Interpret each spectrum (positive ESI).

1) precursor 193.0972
61.0108[1] 81.0699[1] 86.0602[43][C4H8NO+] 105.0700[1] 107.0855[1]
108.0445[13][C6H6NO+ (loss of C4H7NO)] 109.1011[1] 116.9667[1] 119.0857[1] 126.0551[6][C6H8NO2+ (loss of C4H5N)]
130.9820[1] 132.9786[1] 133.1014[1] 135.0805[1] 147.0805[1]
147.1169[1] 148.9898[1] 162.0548[2][C9H8NO2+ (loss of CH5N)] 164.9082[1] 164.9848[7]
165.1025[1] 165.1281[1] 175.0774[1] 175.0869[1] 175.1121[1]
178.9657[2] 193.0974[100][C10H13N2O2+ (precursor)]
Annotation?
Composition C10H13N2O2+; not identified further. Confidence 0.99. Observed at 5.1 min.

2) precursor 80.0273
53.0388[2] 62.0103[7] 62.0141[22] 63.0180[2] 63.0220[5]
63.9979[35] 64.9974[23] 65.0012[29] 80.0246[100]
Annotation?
Unassigned. Observed at 5.1 min.

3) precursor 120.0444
65.0388[10][C5H5+ (loss of C2HNO)] 92.0496[76][C6H6N+ (loss of CO)] 110.0602[2] 120.0446[100][C7H6NO+ (precursor)]
Identity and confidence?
[M+H-H2O]+ of C7H7NO2: 2-Aminobenzoic acid, Nc1ccccc1C(=O)O. Confidence 0.93. Observed at 5.3 min.
Structure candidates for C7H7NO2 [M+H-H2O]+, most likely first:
2-Aminobenzoic acid, Nc1ccccc1C(=O)O (93%)
something else (7%)

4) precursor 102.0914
56.0497[3][C3H6N+ (loss of C2H6O)] 57.0337[1][C3H5O+ (loss of C2H7N)] 57.0702[3][C4H9+ (loss of CH3NO)] 58.0654[18][C3H8N+ (loss of C2H4O)] 72.0809[1][C4H10N+ (loss of CH2O)]
74.0238[6] 74.0601[8][C3H8NO+ (loss of C2H4)] 74.0965[7][C4H12N+ (loss of CO)] 84.0445[2] 84.0809[2][C5H10N+ (loss of H2O)]
85.0285[5] 85.0649[1] 102.0915[100][C5H12NO+ (precursor)]
Annotation?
Composition C5H12NO+; not identified further. Confidence 1.00. Observed at 5.2 min.

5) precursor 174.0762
62.0239[7][CH4NO2+] 67.0544[30][C5H7+] 69.0700[27][C5H9+] 84.0809[18][C5H10N+ (loss of C2H2O4)] 85.0649[18][C5H9O+ (loss of C2H3NO3)]
94.0653[25][C6H8N+ (loss of CH4O4)] 95.0493[49][C6H7O+ (loss of CH5NO3)] 112.0758[100][C6H10NO+ (loss of CH2O3)] 113.0598[47][C6H9O2+ (loss of CH3NO2)] 116.9662[13]
130.0864[31][C6H12NO2+ (loss of CO2)] 130.9819[8] 131.9534[8] 131.9817[7] 132.0809[7]
145.9971[7] 156.0657[22][C7H10NO3+ (loss of H2O)] 159.0133[12] 159.9848[10] 160.0130[66]
Best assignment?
Composition C7H12NO4+; not identified further. This ion alone may not settle the call. Confidence 0.96. Observed at 5.3 min.

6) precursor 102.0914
56.0497[3][C3H6N+ (loss of C2H6O)] 57.0337[1] 57.0702[2][C4H9+ (loss of CH3NO)] 58.0654[18][C3H8N+ (loss of C2H4O)] 60.0447[1]
72.0809[1][C4H10N+ (loss of CH2O)] 74.0237[5] 74.0601[8][C3H8NO+ (loss of C2H4)] 74.0965[7][C4H12N+ (loss of CO)] 84.0445[2]
84.0809[1][C5H10N+ (loss of H2O)] 85.0285[4] 85.0648[1] 102.0915[100][C5H12NO+ (precursor)]
Annotation?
Composition C5H12NO+; not identified further. Confidence 1.00. Observed at 5.0 min.

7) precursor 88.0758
56.0497[3][C3H6N+ (loss of CH4O)] 58.0654[3][C3H8N+ (loss of CH2O)] 59.9905[1] 60.0446[1][C2H6NO+ (loss of C2H4)] 60.0810[5][C3H10N+ (loss of CO)]
61.0109[1] 70.0652[28][C4H8N+ (loss of H2O)] 71.0493[3][C4H7O+ (loss of NH3)] 72.9982[5] 88.0758[100][C4H10NO+ (precursor)]
Which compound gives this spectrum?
Likely formula C4H9NO ([M+H]+, ion C4H10NO+). Confidence 0.92. Observed at 5.4 min.
Structure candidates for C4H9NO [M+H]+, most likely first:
3-iminobutan-2-ol, CC(=N)C(C)O (7%)
4-iminobutan-2-ol, CC(O)CC=N (7%)
4-iminobutan-1-ol, N=CCCCO (5%)
something else (81%)

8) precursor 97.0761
54.0341[6][C3H4N+ (loss of C2H5N)] 55.0181[5] 55.0545[3] 56.0497[2] 67.0544[2]
69.0337[4] 69.0449[6][C3H5N2+ (loss of C2H4)] 69.0700[6] 70.0653[100][C4H8N+ (loss of HCN)] 79.0544[8]
95.0494[1] 97.0762[69][C5H9N2+ (precursor)]
What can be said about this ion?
Likely formula C5H8N2 ([M+H]+, ion C5H9N2+). Confidence 0.92. Observed at 5.3 min.
Structure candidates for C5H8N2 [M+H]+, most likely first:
pyrrolidine-2-carbonitrile, N#CC1CCCN1 (30%)
something else (70%)

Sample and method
Instrument: Q Exactive HF
Preparation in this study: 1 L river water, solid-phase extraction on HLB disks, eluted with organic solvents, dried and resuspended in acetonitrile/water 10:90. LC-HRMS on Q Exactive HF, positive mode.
Method: LC-HRMS Q Exactive HF, positive mode
Extract: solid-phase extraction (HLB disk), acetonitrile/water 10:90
Setting: river, Luxembourg monitoring
Material: river surface water
Data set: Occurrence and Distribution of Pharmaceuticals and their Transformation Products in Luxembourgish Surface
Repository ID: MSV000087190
